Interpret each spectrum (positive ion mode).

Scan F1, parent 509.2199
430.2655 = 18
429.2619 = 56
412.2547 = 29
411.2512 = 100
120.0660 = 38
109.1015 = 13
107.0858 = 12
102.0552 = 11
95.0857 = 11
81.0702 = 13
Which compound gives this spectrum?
Likely formula C24H38O8S ([M+Na]+, ion C24H38NaO8S+). Class: Steroids and steroid derivatives. Confidence 0.93. RT 214 s.
Fragment ions: 81.0702 C6H9+; 95.0857 C7H11+; 107.0858 C8H11+; 109.1015 C8H13+; 411.2512 C24H36NaO4+; 429.2619 C24H38NaO5+

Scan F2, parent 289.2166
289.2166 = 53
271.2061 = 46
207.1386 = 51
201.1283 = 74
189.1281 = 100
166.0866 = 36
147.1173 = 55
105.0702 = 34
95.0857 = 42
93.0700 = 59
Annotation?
The ion is C19H29O2+. Confidence 1.00. RT 221 s.
Fragment ions: 93.0700 C7H9+; 95.0857 C7H11+; 105.0702 C8H9+; 147.1173 C11H15+; 189.1281 C13H17O+; 201.1283 C14H17O+; 207.1386 C13H19O2+; 271.2061 C19H27O+; 289.2166 precursor

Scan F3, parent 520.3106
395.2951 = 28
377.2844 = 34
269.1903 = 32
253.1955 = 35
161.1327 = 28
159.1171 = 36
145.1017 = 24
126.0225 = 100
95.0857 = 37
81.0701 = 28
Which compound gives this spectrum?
The ion is best explained as C29H46NO5S+. RT 222 s.
Fragment ions: 81.0701 C6H9+; 95.0857 C7H11+; 126.0225 C2H8NO3S+; 145.1017 C11H13+; 159.1171 C12H15+; 161.1327 C12H17+; 253.1955 C19H25+; 269.1903 C19H25O+; 377.2844 C27H37O+; 395.2951 C27H39O2+

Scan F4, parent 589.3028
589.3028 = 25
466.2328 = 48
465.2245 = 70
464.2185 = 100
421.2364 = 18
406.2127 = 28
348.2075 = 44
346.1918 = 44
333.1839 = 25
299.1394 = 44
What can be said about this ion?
Likely formula C33H40N4O6 ([M+H]+, ion C33H41N4O6+). Class: Tetrapyrroles and derivatives. Confidence 0.97. RT 222 s.
Fragment ions: 299.1394 C17H19N2O3+; 333.1839 C21H23N3O+•; 346.1918 C22H24N3O+; 348.2075 C22H26N3O+; 406.2127 C24H28N3O3+; 464.2185 C26H30N3O5+; 466.2328 C26H32N3O5+; 589.3028 precursor

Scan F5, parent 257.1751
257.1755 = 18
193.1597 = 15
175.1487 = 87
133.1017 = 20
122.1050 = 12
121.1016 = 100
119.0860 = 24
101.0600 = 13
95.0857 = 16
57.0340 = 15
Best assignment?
Likely formula C14H24O4 ([M+H]+, ion C14H25O4+). Confidence 0.94. RT 223 s.
Fragment ions: 57.0340 C3H5O+; 95.0857 C7H11+; 101.0600 C5H9O2+; 119.0860 C9H11+; 121.1016 C9H13+; 133.1017 C10H13+; 175.1487 C13H19+; 193.1597 C13H21O+; 257.1755 precursor

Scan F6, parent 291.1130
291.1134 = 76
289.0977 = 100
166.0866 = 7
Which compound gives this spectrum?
Best formula C18H14N2O2 as [M+H]+; not identified further. RT 224 s.

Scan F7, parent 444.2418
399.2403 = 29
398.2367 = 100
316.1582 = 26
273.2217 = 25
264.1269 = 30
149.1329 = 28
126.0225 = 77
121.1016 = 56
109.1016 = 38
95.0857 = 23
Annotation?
Likely formula C22H37NO6S ([M+H]+, ion C22H38NO6S+). Class: Prenol lipids. Confidence 0.85. RT 224 s.
Fragment ions: 95.0857 C7H11+; 109.1016 C8H13+; 121.1016 C9H13+; 126.0225 C2H8NO3S+; 149.1329 C11H17+; 264.1269 C11H22NO4S+; 273.2217 C19H29O+; 316.1582 C15H26NO4S+; 398.2367 C21H36NO4S+

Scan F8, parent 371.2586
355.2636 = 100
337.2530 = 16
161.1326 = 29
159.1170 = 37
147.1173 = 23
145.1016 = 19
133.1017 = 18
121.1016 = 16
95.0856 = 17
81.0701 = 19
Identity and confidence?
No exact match. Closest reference: Muricholic acid, CC(CCC(=O)O)C1CCC2C3C(O)C(O)C4CC(O)CCC4(C)C3CCC12C ([M+H-2H2O]+ 373.2737), shifted by -2.0157 (-H2). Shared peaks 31, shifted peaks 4. Ion formula C24H35O3+. The scaffold is a hypothesis. RT 227 s.
Fragment ions: 81.0701 C6H9+; 95.0856 C7H11+; 121.1016 C9H13+; 133.1017 C10H13+; 145.1016 C11H13+; 147.1173 C11H15+; 159.1170 C12H15+; 161.1326 C12H17+

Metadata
Sample origin: Mus musculus
Mass spectrometer: Q-Exactive
Study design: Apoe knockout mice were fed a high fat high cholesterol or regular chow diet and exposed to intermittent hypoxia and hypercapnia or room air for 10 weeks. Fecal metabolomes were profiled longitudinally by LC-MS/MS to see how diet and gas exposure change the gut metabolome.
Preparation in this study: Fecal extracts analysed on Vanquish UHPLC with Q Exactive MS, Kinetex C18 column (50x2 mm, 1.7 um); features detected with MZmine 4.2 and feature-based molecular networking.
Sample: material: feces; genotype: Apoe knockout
Study: ApoEKO IHC mousegut
MassIVE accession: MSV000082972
